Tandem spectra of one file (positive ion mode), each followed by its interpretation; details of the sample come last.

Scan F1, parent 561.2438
55.0551	2.2%
69.0342	3.5% (C4H5O+)
70.0658	2.2%
72.0815	86.7% (C4H10N+)
85.0290	7.6% (C4H5O2+)
91.0546	2.3%
97.0287	2.0%
98.0240	3.2%
99.0082	5.0% (C4H3O3+)
107.0495	2.2%
110.0239	58.7% (C5H4NO2+)
116.0344	2.1%
119.0492	4.0% (C8H7O+)
128.0343	6.0% (C5H6NO3+)
147.0439	3.3%
152.0705	51.8% (C8H10NO2+)
169.0971	36.7% (C8H13N2O2+)
170.0810	19.4% (C8H12NO3+)
212.0831	2.4%
213.0913	1.9%
381.1810	4.8% (C22H25N2O4+ (C6H12O6 lost))
399.1914	14.7% (C22H27N2O5+ (C6H10O5 lost))
543.2331	2.7%
544.2188	2.5%
561.2440	100.0% (C28H37N2O10+ precursor)
Assignment: Ion formula C28H37N2O10+; adduct and structure open. Confidence 0.97. CE 27.5.

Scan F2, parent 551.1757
57.0343	15.4% (C3H5O+)
69.0342	32.9% (C4H5O+)
71.0499	50.7% (C4H7O+)
81.0705	23.3% (C6H9+)
85.0290	78.3% (C4H5O2+)
95.0858	19.0% (C7H11+)
97.0288	20.2% (C5H5O2+)
119.0492	14.1% (C8H7O+)
127.0390	24.5% (C6H7O3+)
135.0442	13.9% (C8H7O2+)
137.0596	21.5% (C8H9O2+)
147.0440	47.8% (C9H7O2+)
153.0181	60.0% (C7H5O4+)
163.0386	13.5% (C9H7O3+)
165.0180	13.5% (C8H5O4+)
167.0702	63.7% (C9H11O3+)
171.0288	32.3% (C7H7O5+)
183.0291	17.7% (C8H7O5+)
191.0339	13.2% (C10H7O4+)
195.0288	79.4% (C9H7O5+)
203.0337	14.5% (C11H7O4+)
219.0288	34.9% (C11H7O5+)
231.0284	17.2% (C12H7O5+)
245.0441	25.1% (C13H9O5+)
249.0393	29.7% (C12H9O6+)
263.0548	25.9% (C13H11O6+)
273.0755	100.0% (C15H13O5+)
285.0753	15.6% (C16H13O5+)
315.0857	24.8% (C17H15O6+)
329.0652	17.0% (C17H13O7+)
339.0858	23.3% (C19H15O6+)
353.2684	13.6%
369.0964	24.5% (C20H17O7+ (C6H14O6 lost))
383.1124	25.8% (C21H19O7+ (C5H12O6 lost))
387.1064	16.1% (C20H19O8+ (C6H12O5 lost))
419.1345	15.3% (C21H23O9+ (C5H8O4 lost))
Assignment: C26H31O13+; most likely C26H30O13 as [M+H]+. No structure assigned. Likely class: Flavonoids. Confidence 0.99. CE 27.5.

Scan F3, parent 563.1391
241.0494	2.0%
269.0445	4.7% (C15H9O5+)
300.0627	41.6% (C16H12O6+•)
315.0860	100.0% (C17H15O6+)
Assignment: C26H27O14+; most likely C26H26O14 as [M+H]+. No structure assigned. Likely class: Isoflavonoids. Confidence 1.00. CE 27.5.

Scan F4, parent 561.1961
57.0344	5.0% (C3H5O+)
61.0293	4.8% (C2H5O2+)
67.0550	6.0% (C5H7+)
69.0342	18.9% (C4H5O+)
81.0341	9.6% (C5H5O+)
81.0704	6.2% (C6H9+)
85.0290	27.8% (C4H5O2+)
91.0546	5.5% (C7H7+)
93.0705	3.8%
97.0289	13.2% (C5H5O2+)
105.0702	4.2% (C8H9+)
109.0287	6.9% (C6H5O2+)
109.1018	3.8%
121.0287	3.9%
123.0442	6.6% (C7H7O2+)
127.0390	11.1% (C6H7O3+)
147.0443	4.9% (C9H7O2+)
151.0386	5.3% (C8H7O3+)
177.0906	4.2% (C11H13O2+)
293.0798	4.1%
297.0749	9.8% (C17H13O5+)
307.0602	4.3% (C18H11O5+)
309.0754	92.0% (C18H13O5+)
321.0754	21.5% (C19H13O5+)
324.0624	28.8% (C18H12O6+•)
327.0852	10.2%
339.0858	100.0% (C19H15O6+)
351.0853	6.5% (C20H15O6+)
353.1390	4.6% (C21H21O5+)
363.1226	19.1% (C22H19O5+ (C6H14O7 lost))
381.0986	4.0% (C21H17O7+ (C7H16O5 lost))
381.1335	76.5% (C22H21O6+ (C6H12O6 lost))
399.1433	76.0% (C22H23O7+ (C6H10O5 lost))
501.1403	5.4% (C25H25O11+ (C3H8O lost))
543.1874	41.1% (C28H31O11+ (H2O lost))
561.1964	97.2% (C28H33O12+ precursor)
Assignment: Tentative composition C28H33O12+. Confidence 0.90. CE 27.5.

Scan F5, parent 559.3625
55.0551	32.8% (C4H7+)
57.0343	25.4% (C3H5O+)
67.0550	45.3% (C5H7+)
69.0706	17.3% (C5H9+)
79.0549	51.4% (C6H7+)
81.0341	34.4% (C5H5O+)
81.0705	60.1% (C6H9+)
83.0862	24.0% (C6H11+)
85.0288	17.5% (C4H5O2+)
91.0547	51.5% (C7H7+)
93.0704	43.5% (C7H9+)
95.0496	23.2% (C6H7O+)
95.0860	33.9% (C7H11+)
97.1016	17.5% (C7H13+)
105.0702	49.0% (C8H9+)
107.0858	32.7% (C8H11+)
117.0700	24.8% (C9H9+)
119.0858	33.6% (C9H11+)
121.1016	14.9% (C9H13+)
125.0959	14.2% (C8H13O+)
129.0699	25.2% (C10H9+)
131.0856	35.5% (C10H11+)
133.1012	21.3% (C10H13+)
143.0854	22.4% (C11H11+)
145.1010	33.7% (C11H13+)
147.1168	23.1% (C11H15+)
157.1012	19.6% (C12H13+)
159.1169	17.8% (C12H15+)
185.1326	16.2% (C14H17+)
193.1221	20.9% (C12H17O2+)
211.1322	28.1% (C12H19O3+)
257.1907	17.8% (C18H25O+)
267.1585	17.2% (C15H23O4+)
275.2003	26.9% (C18H27O2+)
541.3524	69.2% (C33H49O6+ (H2O lost))
559.3634	100.0% (C33H51O7+ precursor)
Assignment: Tentative composition C33H51O7+. Confidence 0.81. CE 27.5.

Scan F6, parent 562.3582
55.0550	12.0% (C4H7+)
57.0343	14.1% (C3H5O+)
67.0550	18.5% (C5H7+)
69.0706	6.7% (C5H9+)
79.0549	22.7% (C6H7+)
81.0341	86.5% (C5H5O+)
81.0705	21.3% (C6H9+)
83.0498	9.1% (C5H7O+)
83.0861	20.2% (C6H11+)
85.0290	10.6% (C4H5O2+)
91.0548	25.4% (C7H7+)
93.0704	15.1% (C7H9+)
95.0496	26.3% (C6H7O+)
95.0860	7.9% (C7H11+)
105.0703	20.2% (C8H9+)
107.0496	7.9% (C7H7O+)
107.0860	9.5% (C8H11+)
111.0807	7.2% (C7H11O+)
119.0858	15.5% (C9H11+)
121.1013	9.1% (C9H13+)
129.0699	10.6% (C10H9+)
131.0858	13.2% (C10H11+)
133.1011	9.1% (C10H13+)
147.1169	12.5% (C11H15+)
149.0962	5.9% (C10H13O+)
157.1013	12.8% (C12H13+)
175.1116	15.8% (C12H15O+)
193.1223	33.7% (C12H17O2+)
211.1329	20.5% (C12H19O3+)
267.1590	100.0% (C15H23O4+)
285.1691	21.5% (C15H25O5+)
367.2265	9.9%
385.2368	12.8%
433.2591	10.5% (C25H37O6+ (C3H15NO4 lost))
459.2736	56.0% (C27H39O6+ (CH13NO4 lost))
477.2847	46.7% (C27H41O7+ (CH11NO3 lost))
Assignment: C28H52NO10+; most likely C28H48O10 as [M+NH4]+. No structure assigned. Confidence 0.98. CE 27.5.

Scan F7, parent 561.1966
69.0343	4.3% (C4H5O+)
85.0290	9.8% (C4H5O2+)
97.0289	3.6%
127.0390	2.1%
293.0807	2.7%
309.0755	24.2% (C18H13O5+)
321.0761	5.5% (C19H13O5+)
327.0853	4.1% (C18H15O6+)
333.0754	2.1%
335.0910	2.5%
345.1120	10.4%
348.0988	3.0%
363.1225	39.8% (C22H19O5+ (C6H14O7 lost))
381.1331	100.0% (C22H21O6+ (C6H12O6 lost))
382.1372	2.2%
399.1437	3.3%
543.1863	5.8% (C28H31O11+ (H2O lost))
Assignment: C28H33O12+; most likely C28H32O12 as [M+H]+. No structure assigned. Confidence 0.98. CE 27.5.

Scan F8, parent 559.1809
57.0343	2.2%
61.0292	2.1%
69.0342	7.3% (C4H5O+)
81.0340	3.5%
85.0290	14.2% (C4H5O2+)
97.0288	4.9% (C5H5O2+)
109.0286	3.4%
127.0390	7.6% (C6H7O3+)
243.0649	2.9%
309.0752	2.9%
318.0880	2.1%
321.0753	8.7% (C19H13O5+)
324.0622	3.2%
333.0746	2.6%
333.1121	3.1%
339.0854	6.2% (C19H15O6+)
345.0750	5.9%
346.0830	12.4% (C21H14O5+•)
361.1066	75.9% (C22H17O5+ (C6H14O7 lost))
364.0938	2.6%
379.1172	100.0% (C22H19O6+ (C6H12O6 lost))
397.1278	51.9% (C22H21O7+ (C6H10O5 lost))
403.1182	2.7%
421.1294	3.1%
541.1703	40.9% (C28H29O11+ (H2O lost))
559.1805	67.8% (C28H31O12+ precursor)
Assignment: C28H31O12+; most likely C28H30O12 as [M+H]+. No structure assigned. Likely class: Isoflavonoids. Confidence 0.97. CE 27.5.

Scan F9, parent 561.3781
55.0186	6.9% (C3H3O+)
55.0551	20.1% (C4H7+)
57.0342	12.2% (C3H5O+)
67.0550	61.0% (C5H7+)
69.0706	18.2% (C5H9+)
79.0548	51.6% (C6H7+)
81.0705	74.0% (C6H9+)
83.0861	16.8% (C6H11+)
91.0546	26.8% (C7H7+)
93.0703	74.7% (C7H9+)
95.0495	10.3% (C6H7O+)
95.0859	71.6% (C7H11+)
99.0443	5.9% (C5H7O2+)
105.0703	20.2% (C8H9+)
107.0493	8.6% (C7H7O+)
107.0858	52.1% (C8H11+)
109.1012	21.1% (C8H13+)
117.0698	18.3% (C9H9+)
119.0856	23.7% (C9H11+)
121.0646	9.3% (C8H9O+)
121.1012	25.6% (C9H13+)
131.0854	9.2% (C10H11+)
133.1011	11.0% (C10H13+)
135.1167	53.8% (C10H15+)
145.1013	33.4% (C11H13+)
147.1162	7.7% (C11H15+)
159.1170	6.8% (C12H15+)
163.1117	42.1% (C11H15O+)
181.1218	10.9% (C11H17O2+)
227.1276	100.0% (C12H19O4+)
243.2099	6.3%
261.2206	23.1% (C18H29O+)
283.1536	48.3% (C15H23O5+)
317.2459	11.0%
335.2576	64.5% (C21H35O3+)
543.3667	48.2% (C33H51O6+ (H2O lost))
Assignment: Ion formula C33H53O7+; adduct and structure open. Confidence 0.96. CE 27.5.

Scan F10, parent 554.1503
97.0289	100.0% (C5H5O2+)
106.0291	7.5% (C6H4NO+)
124.0395	9.0% (C6H6NO2+)
220.0604	25.5% (C11H10NO4+)
238.0710	3.9%
400.1238	8.7% (C17H22NO10+ (C7H6O4 lost))
Assignment: Ion formula C24H28NO14+; adduct and structure open. Likely class: Organooxygen compounds. Confidence 0.99. CE 27.5.

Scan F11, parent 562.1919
70.0658	10.0% (C4H8N+)
84.0814	19.5% (C5H10N+)
86.0606	20.9% (C4H8NO+)
121.0286	18.7% (C7H5O2+)
123.0441	7.2% (C7H7O2+)
203.0338	7.7% (C11H7O4+)
217.0489	7.1% (C12H9O4+)
283.0593	7.5% (C16H11O5+)
295.0600	56.0% (C17H11O5+)
307.0596	14.4% (C18H11O5+)
309.0753	20.1% (C18H13O5+)
321.0758	37.4% (C19H13O5+)
325.0703	13.2% (C18H13O6+)
333.0755	8.8%
335.0907	26.3% (C20H15O5+)
347.0914	11.8%
349.0709	14.3%
351.0862	12.9% (C20H15O6+)
363.0859	35.8%
365.1003	8.0%
375.0854	22.2%
389.1010	8.2%
391.0804	10.0%
393.0963	11.3%
394.1296	7.7% (C22H20NO6+ (C5H12O6 lost))
405.0975	7.1%
417.0963	20.7% (C24H17O7+ (C3H15NO5 lost))
424.1388	12.2% (C23H22NO7+ (C4H10O5 lost))
448.1382	18.0% (C25H22NO7+ (C2H10O5 lost))
478.1504	11.6% (C26H24NO8+ (CH8O4 lost))
490.1494	13.8% (C27H24NO8+ (H8O4 lost))
495.1287	14.5% (C26H23O10+ (CH9NO2 lost))
508.1600	31.0% (C27H26NO9+ (3 H2O lost))
526.1705	100.0% (C27H28NO10+ (2 H2O lost))
544.1807	54.0% (C27H30NO11+ (H2O lost))
562.1902	51.1% (C27H32NO12+ precursor)
Assignment: C27H32NO12+; most likely C27H31NO12 as [M+H]+. No structure assigned. Confidence 0.99. CE 27.5.

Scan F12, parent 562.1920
70.0659	15.6% (C4H8N+)
72.0815	17.4% (C4H10N+)
84.0813	9.2% (C5H10N+)
85.0290	13.0% (C4H5O2+)
86.0607	18.3% (C4H8NO+)
97.0289	9.0% (C5H5O2+)
121.0286	30.4% (C7H5O2+)
127.0392	13.6% (C6H7O3+)
147.0440	28.6% (C9H7O2+)
203.0336	9.5% (C11H7O4+)
295.0598	56.6% (C17H11O5+)
307.0602	13.3% (C18H11O5+)
309.0754	21.1% (C18H13O5+)
321.0758	35.7% (C19H13O5+)
325.0710	12.5% (C18H13O6+)
333.0745	12.8%
335.0912	29.9% (C20H15O5+)
347.0919	12.3%
349.0704	25.4%
351.0864	10.7% (C20H15O6+)
361.0687	9.7%
363.0863	42.8%
375.0856	19.7%
389.1038	9.0%
391.0809	17.6%
393.0968	10.8%
394.1289	17.1% (C22H20NO6+ (C5H12O6 lost))
417.0968	20.1% (C24H17O7+ (C3H15NO5 lost))
424.1379	9.4% (C23H22NO7+ (C4H10O5 lost))
448.1385	30.0% (C25H22NO7+ (C2H10O5 lost))
472.1387	10.4% (C27H22NO7+ (H10O5 lost))
478.1490	26.9% (C26H24NO8+ (CH8O4 lost))
490.1508	21.1% (C27H24NO8+ (H8O4 lost))
508.1602	42.8% (C27H26NO9+ (3 H2O lost))
526.1708	100.0% (C27H28NO10+ (2 H2O lost))
544.1775	11.9%
Assignment: C27H32NO12+; most likely C27H31NO12 as [M+H]+. No structure assigned. Confidence 0.98. CE 27.5.

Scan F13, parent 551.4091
67.0551	10.8% (C5H7+)
69.0707	14.7% (C5H9+)
71.0135	10.9% (C3H3O2+)
81.0705	29.0% (C6H9+)
85.0291	10.6% (C4H5O2+)
93.0704	17.9% (C7H9+)
95.0860	57.1% (C7H11+)
101.0238	22.3% (C4H5O3+)
105.0702	20.8% (C8H9+)
107.0859	25.5% (C8H11+)
109.1015	32.4% (C8H13+)
119.0857	24.3% (C9H11+)
121.1014	25.9% (C9H13+)
123.1169	16.9% (C9H15+)
127.0391	18.3% (C6H7O3+)
133.1012	21.1% (C10H13+)
135.1169	19.3% (C10H15+)
137.1327	13.4% (C10H17+)
145.0495	25.4% (C6H9O4+)
147.1168	14.9% (C11H15+)
149.1326	16.4% (C11H17+)
159.1165	12.8% (C12H15+)
161.1327	13.9% (C12H17+)
163.1489	9.0% (C12H19+)
175.1481	7.9% (C13H19+)
177.1636	16.0% (C13H21+)
189.1636	15.4% (C14H21+)
191.1794	15.4% (C14H23+)
201.1636	18.7% (C15H21+)
203.1792	22.4% (C15H23+)
215.1794	8.6% (C16H23+)
217.1950	18.3% (C16H25+)
229.1954	11.1% (C17H25+)
255.2106	8.5% (C19H27+)
269.2253	8.0%
407.3670	100.0% (C30H47+ (C6H8O4 lost))
Assignment: Precursor ion composition C36H55O4+; no structure assigned. CE 27.5.

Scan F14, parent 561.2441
55.0550	2.6%
61.0292	2.0%
69.0342	4.0% (C4H5O+)
70.0658	3.0%
70.9677	2.2%
72.0815	98.5% (C4H10N+)
81.0340	2.6%
85.0290	9.8% (C4H5O2+)
97.0290	2.8%
98.0242	3.7%
99.0081	5.0% (C4H3O3+)
107.0496	3.3%
110.0239	62.5% (C5H4NO2+)
119.0493	6.3% (C8H7O+)
127.0395	3.0%
128.0344	7.3% (C5H6NO3+)
147.0440	15.3% (C9H7O2+)
152.0706	54.2% (C8H10NO2+)
169.0971	37.4% (C8H13N2O2+)
170.0811	20.6% (C8H12NO3+)
212.0836	2.2%
218.1179	3.1%
381.1816	6.0% (C22H25N2O4+ (C6H12O6 lost))
399.1909	15.2% (C22H27N2O5+ (C6H10O5 lost))
543.2330	3.9%
544.2178	4.2% (C28H34NO10+ (NH3 lost))
561.2440	100.0% (C28H37N2O10+ precursor)
Assignment: Ion formula C28H37N2O10+; adduct and structure open. Confidence 0.97. CE 27.5.

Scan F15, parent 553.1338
65.0393	4.5% (C5H5+)
69.0342	2.8% (C4H5O+)
81.0340	4.1%
81.0703	2.4%
85.0288	3.7%
91.0547	2.2% (C7H7+)
95.0860	2.0%
97.0287	6.7%
107.0857	2.2%
109.0287	6.3%
111.0443	4.8%
119.0493	3.0% (C8H7O+)
121.0285	100.0% (C7H5O2+)
123.0442	3.2%
127.0389	4.3%
137.0598	3.1%
147.0440	3.5% (C9H7O2+)
167.0341	2.5%
167.0700	5.1%
267.0650	14.0% (C16H11O4+)
271.0591	4.2%
281.0809	2.1%
283.0580	18.8%
284.0675	3.2%
295.0598	74.8% (C17H11O5+)
309.0750	6.3% (C18H13O5+)
313.0702	40.3% (C17H13O6+)
323.0907	2.2% (C19H15O5+)
337.0696	11.2% (C19H13O6+)
349.0720	2.6% (C20H13O6+)
367.0792	3.1%
379.0806	6.5% (C21H15O7+ (C7H10O5 lost))
397.0912	5.4% (C21H17O8+ (C7H8O4 lost))
415.1020	15.0% (C21H19O9+ (C7H6O3 lost))
433.1109	9.9%
553.1356	7.2% (C28H25O12+ precursor)
Assignment: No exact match. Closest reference: Vitexin 2''-O-p-coumarate, O=C(C=Cc1ccc(O)cc1)OC1C(c2c(O)cc(O)c3c(=O)cc(-c4ccc(O)cc4)oc23)OC(CO)C(O)C1O ([M+H]+ 579.1497), shifted by -26.0157 (-C2H2). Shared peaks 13, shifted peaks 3. So [M+H]+ of C28H24O12. The formula is firmer than the structure. CE 27.5.

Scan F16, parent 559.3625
55.0551	23.4% (C4H7+)
57.0342	17.3% (C3H5O+)
67.0550	52.1% (C5H7+)
69.0707	24.1% (C5H9+)
79.0548	50.0% (C6H7+)
81.0705	100.0% (C6H9+)
83.0862	17.7% (C6H11+)
91.0547	57.0% (C7H7+)
93.0705	34.5% (C7H9+)
95.0494	14.7% (C6H7O+)
95.0859	43.7% (C7H11+)
97.0653	11.7% (C6H9O+)
105.0702	68.2% (C8H9+)
107.0858	31.1% (C8H11+)
117.0702	33.9% (C9H9+)
119.0857	62.6% (C9H11+)
121.1014	32.8% (C9H13+)
123.1169	28.6% (C9H15+)
129.0697	14.8% (C10H9+)
131.0858	34.8% (C10H11+)
133.1012	16.5% (C10H13+)
145.1013	58.5% (C11H13+)
147.1165	81.8% (C11H15+)
157.1013	15.5% (C12H13+)
159.1170	43.6% (C12H15+)
165.1273	28.0% (C11H17O+)
173.1325	15.1% (C13H17+)
185.1323	12.1% (C14H17+)
239.1789	18.6% (C18H23+)
257.1899	53.2% (C18H25O+)
267.1587	45.1% (C15H23O4+)
275.2004	35.0% (C18H27O2+)
285.1694	30.2% (C15H25O5+)
331.2254	19.3%
541.3517	18.3% (C33H49O6+ (H2O lost))
559.3634	92.0% (C33H51O7+ precursor)
Assignment: Tentative composition C33H51O7+. Confidence 0.81. CE 27.5.

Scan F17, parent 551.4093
67.0550	12.4% (C5H7+)
69.0706	14.4% (C5H9+)
71.0135	8.9% (C3H3O2+)
81.0705	30.9% (C6H9+)
85.0290	11.8% (C4H5O2+)
93.0704	17.4% (C7H9+)
95.0860	53.8% (C7H11+)
101.0237	15.9% (C4H5O3+)
105.0703	15.8% (C8H9+)
107.0859	29.2% (C8H11+)
109.1015	34.0% (C8H13+)
119.0858	22.3% (C9H11+)
121.1014	24.0% (C9H13+)
123.1170	17.9% (C9H15+)
127.0391	18.3% (C6H7O3+)
133.1013	20.9% (C10H13+)
135.1169	17.0% (C10H15+)
137.1325	12.7% (C10H17+)
145.0495	20.3% (C6H9O4+)
145.1011	10.3% (C11H13+)
147.1167	15.1% (C11H15+)
149.1325	13.6% (C11H17+)
159.1168	13.0% (C12H15+)
161.1323	12.2% (C12H17+)
163.1483	9.0% (C12H19+)
177.1637	18.2% (C13H21+)
187.1482	7.7% (C14H19+)
189.1638	14.4% (C14H21+)
191.1792	14.1% (C14H23+)
201.1637	20.0% (C15H21+)
203.1794	23.8% (C15H23+)
215.1797	9.8% (C16H23+)
217.1951	15.9% (C16H25+)
229.1948	10.8% (C17H25+)
269.2267	8.7% (C20H29+)
407.3670	100.0% (C30H47+ (C6H8O4 lost))
Assignment: Precursor ion composition C36H55O4+; no structure assigned. CE 27.5.

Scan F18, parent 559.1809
57.0339	3.0%
61.0292	3.7%
67.0548	3.6%
69.0342	17.0% (C4H5O+)
81.0341	7.7% (C5H5O+)
81.0705	4.4% (C6H9+)
85.0290	26.5% (C4H5O2+)
91.0543	3.1%
93.0704	4.3% (C7H9+)
95.0863	3.5%
97.0289	10.2% (C5H5O2+)
99.0447	3.4%
105.0700	3.4%
109.0287	6.8% (C6H5O2+)
119.0857	3.8%
123.0438	3.1%
127.0391	12.1% (C6H7O3+)
147.0438	3.9%
271.0599	22.0% (C15H11O5+)
282.0521	13.2% (C16H10O5+•)
297.0750	21.4% (C17H13O5+)
307.0950	3.5%
312.0626	20.0% (C17H12O6+•)
321.0759	3.1%
327.0860	88.2% (C18H15O6+)
335.0899	3.2%
336.0982	3.5%
346.0846	3.6%
351.0845	3.7%
351.1233	7.0% (C21H19O5+)
364.0938	27.5% (C21H16O6+•)
369.1337	14.3% (C21H21O6+ (C7H10O6 lost))
379.1173	100.0% (C22H19O6+ (C6H12O6 lost))
397.1280	94.0% (C22H21O7+ (C6H10O5 lost))
541.1706	28.5% (C28H29O11+ (H2O lost))
559.1802	19.2% (C28H31O12+ precursor)
Assignment: Ion formula C28H31O12+; adduct and structure open. Confidence 0.95. CE 27.5.

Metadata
Organism listed for the study: Ormosia hosiei
Instrument: Q Exactive
Data set: Reference metabolome of Ormosia hosiei, several tissues, redundant spectra removed
